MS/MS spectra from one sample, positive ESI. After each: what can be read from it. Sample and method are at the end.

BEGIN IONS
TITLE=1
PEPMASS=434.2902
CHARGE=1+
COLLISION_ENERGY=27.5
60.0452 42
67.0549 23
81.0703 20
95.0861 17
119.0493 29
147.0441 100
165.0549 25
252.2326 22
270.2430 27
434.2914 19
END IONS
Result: The ion is C25H40NO5+. Likely class: Cinnamic acids and derivatives. Estimated probability 1.00.
Fragment ions: 434.2914 = precursor | 270.2430 = C16H32NO2+ | 252.2326 = C16H30NO+ | 165.0549 = C9H9O3+ | 147.0441 = C9H7O2+ | 119.0493 = C8H7O+ | 95.0861 = C7H11+ | 81.0703 = C6H9+ | 67.0549 = C5H7+ | 60.0452 = C2H6NO+

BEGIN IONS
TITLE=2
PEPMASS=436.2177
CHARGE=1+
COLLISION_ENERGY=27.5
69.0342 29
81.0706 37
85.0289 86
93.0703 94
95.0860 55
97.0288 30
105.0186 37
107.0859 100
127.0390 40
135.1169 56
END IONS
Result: C19H34NO10+; most likely C19H30O10 as [M+NH4]+. No structure assigned. Estimated probability 0.96.
Candidates for C19H30O10 [M+NH4]+, with the chance of each: CC(C)C1=CC(OC2OC(COC(=O)CC(=O)O)C(O)C(O)C2O)C(C)(O)CC1, p=0.10 | CC(C)C1=C(OC2OC(COC(=O)CC(=O)O)C(O)C(O)C2O)CC(C)(O)CC1, p=0.04 | none of these, p=0.86
Fragment ions: 135.1169 = C10H15+ | 127.0390 = C6H7O3+ | 107.0859 = C8H11+ | 105.0186 = C3H5O4+ | 97.0288 = C5H5O2+ | 95.0860 = C7H11+ | 93.0703 = C7H9+ | 85.0289 = C4H5O2+ | 81.0706 = C6H9+ | 69.0342 = C4H5O+

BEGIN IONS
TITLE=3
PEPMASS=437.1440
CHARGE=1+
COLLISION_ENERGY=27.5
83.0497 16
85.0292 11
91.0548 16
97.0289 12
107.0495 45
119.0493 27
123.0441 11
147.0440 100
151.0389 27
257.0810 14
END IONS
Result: The ion is C21H25O10+. Estimated probability 0.98.
Fragment ions: 257.0810 = C15H13O4+ | 151.0389 = C8H7O3+ | 147.0440 = C9H7O2+ | 123.0441 = C7H7O2+ | 119.0493 = C8H7O+ | 107.0495 = C7H7O+ | 97.0289 = C5H5O2+ | 91.0548 = C7H7+ | 85.0292 = C4H5O2+ | 83.0497 = C5H7O+

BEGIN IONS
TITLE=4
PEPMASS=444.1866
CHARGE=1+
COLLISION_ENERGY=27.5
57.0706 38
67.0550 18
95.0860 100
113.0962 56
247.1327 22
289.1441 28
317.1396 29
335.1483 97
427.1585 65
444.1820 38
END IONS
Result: C20H30NO10+; most likely C20H26O10 as [M+NH4]+. No structure assigned. Estimated probability 0.99.
Fragment ions: 444.1820 = precursor | 335.1483 = C18H23O6+ | 317.1396 = C18H21O5+ | 289.1441 = C17H21O4+ | 247.1327 = C15H19O3+ | 113.0962 = C7H13O+ | 95.0860 = C7H11+ | 67.0550 = C5H7+ | 57.0706 = C4H9+

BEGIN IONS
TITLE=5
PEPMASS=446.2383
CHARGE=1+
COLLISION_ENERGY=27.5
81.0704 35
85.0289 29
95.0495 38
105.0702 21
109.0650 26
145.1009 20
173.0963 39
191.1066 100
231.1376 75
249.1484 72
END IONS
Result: C21H36NO9+; most likely C21H32O9 as [M+NH4]+. No structure assigned. Estimated probability 0.99.
Fragment ions: 249.1484 = C15H21O3+ | 231.1376 = C15H19O2+ | 191.1066 = C12H15O2+ | 173.0963 = C12H13O+ | 145.1009 = C11H13+ | 109.0650 = C7H9O+ | 105.0702 = C8H9+ | 95.0495 = C6H7O+ | 85.0289 = C4H5O2+ | 81.0704 = C6H9+

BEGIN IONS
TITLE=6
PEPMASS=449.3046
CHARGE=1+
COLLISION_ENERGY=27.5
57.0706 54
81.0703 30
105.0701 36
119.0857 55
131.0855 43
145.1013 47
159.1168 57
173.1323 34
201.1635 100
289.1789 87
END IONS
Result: The ion is C30H41O3+. Estimated probability 0.94.
Fragment ions: 201.1635 = C15H21+ | 173.1323 = C13H17+ | 159.1168 = C12H15+ | 145.1013 = C11H13+ | 131.0855 = C10H11+ | 119.0857 = C9H11+ | 105.0701 = C8H9+ | 81.0703 = C6H9+ | 57.0706 = C4H9+

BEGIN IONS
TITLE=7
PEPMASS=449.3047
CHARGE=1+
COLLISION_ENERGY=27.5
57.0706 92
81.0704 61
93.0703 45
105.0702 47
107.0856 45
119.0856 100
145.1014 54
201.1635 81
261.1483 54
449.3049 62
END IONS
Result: The ion is C30H41O3+. Likely class: Prenol lipids. Estimated probability 0.94.
Fragment ions: 449.3049 = precursor | 261.1483 = C16H21O3+ | 201.1635 = C15H21+ | 145.1014 = C11H13+ | 119.0856 = C9H11+ | 107.0856 = C8H11+ | 105.0702 = C8H9+ | 93.0703 = C7H9+ | 81.0704 = C6H9+ | 57.0706 = C4H9+

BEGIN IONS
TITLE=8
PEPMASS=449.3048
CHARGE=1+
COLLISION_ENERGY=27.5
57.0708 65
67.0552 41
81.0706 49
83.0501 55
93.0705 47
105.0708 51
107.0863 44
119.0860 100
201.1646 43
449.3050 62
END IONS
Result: The ion is C30H41O3+. Likely class: Prenol lipids. Estimated probability 0.94.
Fragment ions: 449.3050 = precursor | 201.1646 = C15H21+ | 119.0860 = C9H11+ | 107.0863 = C8H11+ | 105.0708 = C8H9+ | 93.0705 = C7H9+ | 83.0501 = C5H7O+ | 81.0706 = C6H9+ | 67.0552 = C5H7+ | 57.0708 = C4H9+

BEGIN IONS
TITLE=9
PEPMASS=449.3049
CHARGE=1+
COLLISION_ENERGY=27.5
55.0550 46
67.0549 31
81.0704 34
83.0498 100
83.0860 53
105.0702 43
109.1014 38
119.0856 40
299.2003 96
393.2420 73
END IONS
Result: Tentative composition C30H41O3+. Estimated probability 0.87.
Fragment ions: 393.2420 = C26H33O3+ loss of C4H8 | 299.2003 = C20H27O2+ | 119.0856 = C9H11+ | 109.1014 = C8H13+ | 105.0702 = C8H9+ | 83.0860 = C6H11+ | 83.0498 = C5H7O+ | 81.0704 = C6H9+ | 67.0549 = C5H7+ | 55.0550 = C4H7+

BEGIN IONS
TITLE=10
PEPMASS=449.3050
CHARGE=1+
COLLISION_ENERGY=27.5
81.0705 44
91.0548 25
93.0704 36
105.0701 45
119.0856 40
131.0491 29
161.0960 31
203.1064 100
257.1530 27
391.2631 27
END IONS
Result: The ion is C30H41O3+. Estimated probability 0.91.
Fragment ions: 391.2631 = C27H35O2+ loss of C3H6O | 257.1530 = C17H21O2+ | 203.1064 = C13H15O2+ | 161.0960 = C11H13O+ | 131.0491 = C9H7O+ | 119.0856 = C9H11+ | 105.0701 = C8H9+ | 93.0704 = C7H9+ | 91.0548 = C7H7+ | 81.0705 = C6H9+

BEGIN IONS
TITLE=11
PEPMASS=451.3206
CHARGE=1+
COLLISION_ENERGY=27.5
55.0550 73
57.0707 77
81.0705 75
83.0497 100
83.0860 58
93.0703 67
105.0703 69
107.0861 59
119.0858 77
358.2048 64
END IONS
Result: The ion is C30H43O3+. Estimated probability 0.95.
Fragment ions: 119.0858 = C9H11+ | 107.0861 = C8H11+ | 105.0703 = C8H9+ | 93.0703 = C7H9+ | 83.0860 = C6H11+ | 83.0497 = C5H7O+ | 81.0705 = C6H9+ | 57.0707 = C4H9+ | 55.0550 = C4H7+

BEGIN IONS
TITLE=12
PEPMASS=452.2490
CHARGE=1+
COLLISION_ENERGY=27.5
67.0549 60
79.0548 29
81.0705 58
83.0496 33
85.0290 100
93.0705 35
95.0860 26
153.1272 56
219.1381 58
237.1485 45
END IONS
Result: C20H38NO10+; most likely C20H34O10 as [M+NH4]+. No structure assigned. Estimated probability 0.97.
Fragment ions: 237.1485 = C14H21O3+ | 219.1381 = C14H19O2+ | 153.1272 = C10H17O+ | 95.0860 = C7H11+ | 93.0705 = C7H9+ | 85.0290 = C4H5O2+ | 83.0496 = C5H7O+ | 81.0705 = C6H9+ | 79.0548 = C6H7+ | 67.0549 = C5H7+

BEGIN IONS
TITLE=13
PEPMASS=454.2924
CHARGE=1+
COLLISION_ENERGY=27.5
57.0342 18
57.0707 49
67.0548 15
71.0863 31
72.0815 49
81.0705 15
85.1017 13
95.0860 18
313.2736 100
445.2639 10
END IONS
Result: Lipid: LPE 16:0 (C21H44NO7P, [M+H]+).
Fragment ions: 313.2736 = C19H37O3+ | 95.0860 = C7H11+ | 85.1017 = C6H13+ | 81.0705 = C6H9+ | 72.0815 = C4H10N+ | 71.0863 = C5H11+ | 67.0548 = C5H7+ | 57.0707 = C4H9+ | 57.0342 = C3H5O+

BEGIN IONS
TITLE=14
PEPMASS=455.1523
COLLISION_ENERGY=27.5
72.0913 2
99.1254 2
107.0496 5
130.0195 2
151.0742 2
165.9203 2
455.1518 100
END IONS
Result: Unknown.

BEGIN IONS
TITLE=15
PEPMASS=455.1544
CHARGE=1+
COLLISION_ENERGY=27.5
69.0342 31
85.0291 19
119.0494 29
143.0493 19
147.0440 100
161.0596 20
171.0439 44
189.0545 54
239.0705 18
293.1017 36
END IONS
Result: The ion is C21H27O11+. Estimated probability 0.99.
Fragment ions: 293.1017 = C15H17O6+ | 239.0705 = C15H11O3+ | 189.0545 = C11H9O3+ | 171.0439 = C11H7O2+ | 161.0596 = C10H9O2+ | 147.0440 = C9H7O2+ | 143.0493 = C10H7O+ | 119.0494 = C8H7O+ | 85.0291 = C4H5O2+ | 69.0342 = C4H5O+

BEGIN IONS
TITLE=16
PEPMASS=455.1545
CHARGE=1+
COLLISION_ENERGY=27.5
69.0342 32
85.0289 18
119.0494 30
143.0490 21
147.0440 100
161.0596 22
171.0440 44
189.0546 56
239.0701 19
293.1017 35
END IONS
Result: The ion is C21H27O11+. Estimated probability 0.99.
Fragment ions: 293.1017 = C15H17O6+ | 239.0701 = C15H11O3+ | 189.0546 = C11H9O3+ | 171.0440 = C11H7O2+ | 161.0596 = C10H9O2+ | 147.0440 = C9H7O2+ | 143.0490 = C10H7O+ | 119.0494 = C8H7O+ | 85.0289 = C4H5O2+ | 69.0342 = C4H5O+

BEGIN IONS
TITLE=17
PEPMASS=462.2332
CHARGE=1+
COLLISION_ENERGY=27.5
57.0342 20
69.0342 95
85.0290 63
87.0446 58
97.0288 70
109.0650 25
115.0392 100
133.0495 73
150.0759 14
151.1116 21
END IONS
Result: C21H36NO10+; most likely C21H32O10 as [M+NH4]+. No structure assigned. Estimated probability 0.99.
Candidates for C21H32O10 [M+NH4]+, with the chance of each: Cc1ccc(C(C)C)c(OC2OC(COC3OCC(O)(CO)C3O)C(O)C(O)C2O)c1, p=0.24 | Cc1ccc(C(C)C)cc1OC1OC(COC2OCC(O)(CO)C2O)C(O)C(O)C1O (in silico), p=0.06 | none of these, p=0.70
Fragment ions: 151.1116 = C10H15O+ | 150.0759 = C5H12NO4+ | 133.0495 = C5H9O4+ | 115.0392 = C5H7O3+ | 109.0650 = C7H9O+ | 97.0288 = C5H5O2+ | 87.0446 = C4H7O2+ | 85.0290 = C4H5O2+ | 69.0342 = C4H5O+ | 57.0342 = C3H5O+

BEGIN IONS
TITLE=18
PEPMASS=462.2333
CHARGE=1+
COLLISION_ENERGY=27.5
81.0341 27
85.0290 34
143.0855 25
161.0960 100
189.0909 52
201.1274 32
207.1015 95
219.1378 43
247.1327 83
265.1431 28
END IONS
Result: C21H36NO10+; most likely C21H32O10 as [M+NH4]+. No structure assigned. Likely class: Prenol lipids. Estimated probability 0.82.
Fragment ions: 265.1431 = C15H21O4+ | 247.1327 = C15H19O3+ | 219.1378 = C14H19O2+ | 207.1015 = C12H15O3+ | 201.1274 = C14H17O+ | 189.0909 = C12H13O2+ | 161.0960 = C11H13O+ | 143.0855 = C11H11+ | 85.0290 = C4H5O2+ | 81.0341 = C5H5O+

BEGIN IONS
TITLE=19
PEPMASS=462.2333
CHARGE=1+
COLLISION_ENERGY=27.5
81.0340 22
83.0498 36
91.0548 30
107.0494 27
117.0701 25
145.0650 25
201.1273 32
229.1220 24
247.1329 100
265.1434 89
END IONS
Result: C21H36NO10+; most likely C21H32O10 as [M+NH4]+. No structure assigned. Estimated probability 0.99.
Fragment ions: 265.1434 = C15H21O4+ | 247.1329 = C15H19O3+ | 229.1220 = C15H17O2+ | 201.1273 = C14H17O+ | 145.0650 = C10H9O+ | 117.0701 = C9H9+ | 107.0494 = C7H7O+ | 91.0548 = C7H7+ | 83.0498 = C5H7O+ | 81.0340 = C5H5O+

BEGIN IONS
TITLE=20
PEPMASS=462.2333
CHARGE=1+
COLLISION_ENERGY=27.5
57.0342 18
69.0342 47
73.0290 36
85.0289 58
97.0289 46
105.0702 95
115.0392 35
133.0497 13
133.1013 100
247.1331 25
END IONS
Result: C21H36NO10+; most likely C21H32O10 as [M+NH4]+. No structure assigned. Estimated probability 0.94.
Candidates for C21H32O10 [M+NH4]+, with the chance of each: CC(C)c1ccc(COC2OC(COC3OCC(O)(CO)C3O)C(O)C(O)C2O)cc1 (in silico), p=0.15 | CC(C)c1ccc(COC2OC(COC3OCC(O)C(O)C3O)C(O)C(O)C2O)cc1, p=0.11 | none of these, p=0.74
Fragment ions: 247.1331 = C15H19O3+ | 133.1013 = C10H13+ | 133.0497 = C5H9O4+ | 115.0392 = C5H7O3+ | 105.0702 = C8H9+ | 97.0289 = C5H5O2+ | 85.0289 = C4H5O2+ | 73.0290 = C3H5O2+ | 69.0342 = C4H5O+ | 57.0342 = C3H5O+

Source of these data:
Species named by the depositors: Ginkgo biloba
MS platform: Q Exactive
Title: Reference metabolome of Ginkgo biloba, several tissues, redundant spectra removed
